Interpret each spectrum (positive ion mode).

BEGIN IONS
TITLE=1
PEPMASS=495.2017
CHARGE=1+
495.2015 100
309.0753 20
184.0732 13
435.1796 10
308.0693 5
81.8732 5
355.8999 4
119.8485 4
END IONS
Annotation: Not annotated. Retention 874 s.

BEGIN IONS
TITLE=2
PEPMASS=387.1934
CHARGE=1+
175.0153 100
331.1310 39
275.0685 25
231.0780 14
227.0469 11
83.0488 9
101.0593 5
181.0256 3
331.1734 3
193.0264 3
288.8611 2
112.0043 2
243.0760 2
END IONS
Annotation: No annotation. Retention 851 s.

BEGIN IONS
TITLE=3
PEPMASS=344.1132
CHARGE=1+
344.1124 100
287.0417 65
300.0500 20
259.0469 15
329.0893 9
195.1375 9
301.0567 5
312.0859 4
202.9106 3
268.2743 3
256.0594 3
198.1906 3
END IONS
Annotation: Level 4: C18H17NO6 | [M+H]+. Retention 844 s.
Annotated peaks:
  m/z 256.0594 C14H10NO4+
  m/z 259.0469 C13H9NO5+•
  m/z 287.0417 C14H9NO6+•
  m/z 300.0500 C15H10NO6+
  m/z 312.0859 C17H14NO5+
  m/z 344.1124 C18H18NO6+ precursor

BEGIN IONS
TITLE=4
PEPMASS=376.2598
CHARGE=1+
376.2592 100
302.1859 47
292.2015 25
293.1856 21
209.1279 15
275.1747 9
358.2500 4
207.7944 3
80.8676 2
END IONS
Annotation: Ion formula C21H34N3O3+; adduct and structure open. Estimated probability 0.93. Retention 879 s.
Annotated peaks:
  m/z 209.1279 C11H17N2O2+
  m/z 275.1747 C16H23N2O2+
  m/z 292.2015 C16H26N3O2+
  m/z 293.1856 C16H25N2O3+
  m/z 302.1859 C17H24N3O2+
  m/z 376.2592 C21H34N3O3+ precursor

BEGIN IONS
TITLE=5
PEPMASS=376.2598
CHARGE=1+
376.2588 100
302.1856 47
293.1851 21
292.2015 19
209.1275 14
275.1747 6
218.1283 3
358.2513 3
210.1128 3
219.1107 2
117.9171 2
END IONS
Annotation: Ion formula C21H34N3O3+; adduct and structure open. Estimated probability 0.93. Retention 876 s.
Annotated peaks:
  m/z 209.1275 C11H17N2O2+
  m/z 218.1283 C12H16N3O+
  m/z 275.1747 C16H23N2O2+
  m/z 292.2015 C16H26N3O2+
  m/z 293.1851 C16H25N2O3+
  m/z 302.1856 C17H24N3O2+
  m/z 376.2588 C21H34N3O3+ precursor

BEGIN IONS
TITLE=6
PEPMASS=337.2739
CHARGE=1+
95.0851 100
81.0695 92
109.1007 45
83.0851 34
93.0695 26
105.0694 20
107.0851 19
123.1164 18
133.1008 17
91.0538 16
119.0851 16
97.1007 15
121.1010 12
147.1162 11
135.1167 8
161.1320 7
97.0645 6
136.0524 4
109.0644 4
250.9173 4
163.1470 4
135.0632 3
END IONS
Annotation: Ion formula C21H37O3+; adduct and structure open. Estimated probability 1.00. Retention 864 s.
Annotated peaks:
  m/z 81.0695 C6H9+
  m/z 83.0851 C6H11+
  m/z 91.0538 C7H7+
  m/z 93.0695 C7H9+
  m/z 95.0851 C7H11+
  m/z 97.0645 C6H9O+
  m/z 97.1007 C7H13+
  m/z 105.0694 C8H9+
  m/z 107.0851 C8H11+
  m/z 109.1007 C8H13+
  m/z 119.0851 C9H11+
  m/z 121.1010 C9H13+
  m/z 123.1164 C9H15+
  m/z 133.1008 C10H13+
  m/z 135.1167 C10H15+
  m/z 147.1162 C11H15+
  m/z 161.1320 C12H17+

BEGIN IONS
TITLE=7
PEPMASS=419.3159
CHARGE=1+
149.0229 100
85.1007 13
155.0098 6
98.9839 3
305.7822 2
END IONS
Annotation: Likely formula C26H42O4 ([M+H]+, ion C26H43O4+). Likely class: Benzene and substituted derivatives. Estimated probability 0.90. Retention 878 s.
Annotated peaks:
  m/z 85.1007 C6H13+
  m/z 149.0229 C8H5O3+
Candidates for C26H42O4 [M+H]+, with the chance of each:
  Diisononyl phthalate, CC(C)CCCCCCOC(=O)c1ccccc1C(=O)OCCCCCCC(C)C: 0.30
  Dinonyl phthalate, CCCCCCCCCOC(=O)c1ccccc1C(=O)OCCCCCCCCC: 0.05
  Octyl decyl phthalate, CCCCCCCCCCOC(=O)c1ccccc1C(=O)OCCCCCCCC: 0.05
  not listed: 0.60

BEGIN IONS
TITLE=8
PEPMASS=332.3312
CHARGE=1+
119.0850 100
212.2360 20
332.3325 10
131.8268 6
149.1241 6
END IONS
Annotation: Ion formula C23H42N+; adduct and structure open. Likely class: Benzene and substituted derivatives. Estimated probability 1.00. Retention 870 s.
Annotated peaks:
  m/z 119.0850 C9H11+
  m/z 212.2360 C14H30N+
  m/z 332.3325 C23H42N+ precursor

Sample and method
Species: Sorghum bicolor
Instrument: Orbitrap Fusion
Method: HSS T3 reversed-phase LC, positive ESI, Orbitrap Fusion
Material: root
Strain: accession PI56
Dataset: Sorghum Root Metabolomics
